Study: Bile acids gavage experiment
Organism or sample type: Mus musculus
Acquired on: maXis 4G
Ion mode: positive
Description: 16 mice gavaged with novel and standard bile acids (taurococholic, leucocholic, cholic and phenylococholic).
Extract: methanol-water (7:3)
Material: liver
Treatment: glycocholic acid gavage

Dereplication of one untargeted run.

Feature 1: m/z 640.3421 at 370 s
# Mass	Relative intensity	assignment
140.073	9
152.073	22
188.093	55	C8H14NO4+
206.102	9	C8H16NO5+
220.036	8	C7H11NO5P+
294.070	7
337.272	100	C21H37O3+
338.275	16
538.296	9
556.300	22
-> Likely formula C29H54NO12P ([M+H]+, ion C29H55NO12P+). Likely class: Glycerophospholipids.
Chance of each structure for C29H54NO12P [M+H]+: CCCCCC=CCC=CCCCCCCCC(=O)OCC(O)COP(=O)(O)OCCNCC1(O)OCC(O)C(O)C1O (0.44); CCCCCC=CCC=CCCCCCCCC(=O)OC(CO)COP(=O)(O)OCCNCC1(O)OCC(O)C(O)C1O (0.27); Hexosyl LPE 18:2, CCCCCC=CCC=CCCCCCCCC(=O)OC(CO)COP(=O)(O)OCCNC1OC(CO)C(O)C(O)C1O (0.06); none of these (0.23)

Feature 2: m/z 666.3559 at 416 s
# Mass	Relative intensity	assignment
228.082	61	C17H10N+
246.094	26	C8H17NNaO6+
286.985	34
341.300	27
443.256	27	C21H41NaO6P+
461.262	100
462.268	36
487.220	21
630.330	21
666.361	35	C29H58NNaO12P+ precursor
-> Likely formula C29H58NO12P ([M+Na]+, ion C29H58NNaO12P+). Likely class: Glycerophospholipids.
Chance of each structure for C29H58NO12P [M+Na]+: CCCCCCCCCCCCCCCCCC(=O)OCC(O)COP(=O)(O)OCCNCC1(O)OCC(O)C(O)C1O (0.11); CCCCCCCCCCCCCCCCCC(=O)OCC(O)COP(=O)(O)OCCNC1OC(CO)C(O)C(O)C1O (in silico) (0.05); CCCCCCCCCCCCCCCCCC(=O)OC(CO)COP(=O)(O)OCCNCC1(O)OCC(O)C(O)C1O (0.04); none of these (0.80)

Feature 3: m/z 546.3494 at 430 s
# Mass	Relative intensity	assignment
86.105	8
104.109	33
146.985	100	C4H4O4P+
164.990	7
184.075	33
339.276	7
341.303	84	C21H41O3+
342.306	17
487.278	63	C23H45NaO7P+ (C3H9N lost)
488.278	13	C22H44NNaO7P+ (C4H10 lost)
-> Composition C26H54NNaO7P+; not identified further.

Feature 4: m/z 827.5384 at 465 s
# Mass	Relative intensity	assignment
184.072	23
191.070	4	C11H11O3+
358.235	5
425.164	5	C24H25O7+
425.265	100	C25H38NaO4+
426.265	39	C23H38O7+•
427.269	8
649.520	5
670.192	4
769.474	5
-> Composition C50H76NaO8+; not identified further.

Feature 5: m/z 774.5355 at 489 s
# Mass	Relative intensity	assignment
90.065	7
120.956	8
135.006	8
184.075	100
185.080	6
227.155	7
239.165	6	C14H23O3+
271.268	6
398.265	12
719.445	10
-> Formula only (level 4): ion C45H77NO7P+; adduct uncertain.

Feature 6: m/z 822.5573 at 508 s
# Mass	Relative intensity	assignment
129.092	12	C7H13O2+
135.007	9
146.981	12	C2H5NaO4P+
147.104	8
177.113	8
184.075	100
528.340	7	C26H52NNaO6P+
639.477	10
697.528	7
756.556	8
-> Composition C44H82NNaO9P+; not identified further. This ion alone may not settle the call.

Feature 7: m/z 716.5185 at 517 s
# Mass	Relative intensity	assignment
89.062	5
123.125	5
129.096	9
184.074	100
185.079	10
239.236	5	C16H31O+
364.302	5	C26H38N+
575.495	38
576.498	18
577.501	5
-> Composition C39H75NO8P+; not identified further.

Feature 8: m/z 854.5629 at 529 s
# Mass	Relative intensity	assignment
89.065	12
117.090	6
133.088	23
177.114	6
184.075	100
195.120	6
221.077	9
326.214	8	C21H28NO2+
437.305	9
854.574	8	C50H81NO8P+ precursor
-> Fragments are those of a phosphatidylcholine. Mass fits PC 42:10, C50H80NO8P, as [M+H]+.

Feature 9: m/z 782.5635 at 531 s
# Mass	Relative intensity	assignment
86.102	8
146.984	90	C4H4O4P+
184.074	56
577.517	32
578.520	12
599.498	68
600.502	27
723.492	70	C39H73NaO8P+ (C3H9N lost)
724.496	28
782.565	100	C42H82NNaO8P+ precursor
-> Lipid PC 34:1 (C42H82NO8P, [M+Na]+); chains and positions are not fixed.

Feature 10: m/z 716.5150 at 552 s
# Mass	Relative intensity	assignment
89.061	10
135.121	14
177.114	7
184.073	100
185.081	9	C9H13O4+
209.066	9
239.240	7
313.276	10
575.505	39	C37H67O4+ (C2H8NO4P lost)
576.498	19	C36H66NO4+ (C3H9O4P lost)
-> Composition C39H75NO8P+; not identified further.

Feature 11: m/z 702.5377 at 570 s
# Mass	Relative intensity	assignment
135.121	8
184.073	94
185.080	11
265.247	13
311.256	9	C19H35O3+
335.215	16
339.289	100	C21H39O3+
340.294	27
364.260	17	C18H39NO4P+
563.534	25
-> Composition C39H77NO7P+; not identified further.

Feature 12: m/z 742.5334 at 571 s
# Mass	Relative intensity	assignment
89.065	12
133.092	9
146.983	7	C4H4O4P+
162.107	7
184.076	100
205.144	9	C10H21O4+
263.238	8	C18H31O+
601.519	47	C39H69O4+ (C2H8NO4P lost)
602.526	21	C35H73NO4P+ (C6H4O4 lost)
603.527	10
-> Composition C41H77NO8P+; not identified further.

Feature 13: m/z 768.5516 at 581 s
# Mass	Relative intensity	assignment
103.077	6	C5H11O2+
179.118	6
184.075	100
311.147	11
312.151	8
624.508	9
625.514	11
627.526	11
628.532	9	C40H70NO4+ (C3H9O4P lost)
629.547	7
-> Composition C43H79NO8P+; not identified further. Likely class: Glycerophospholipids.
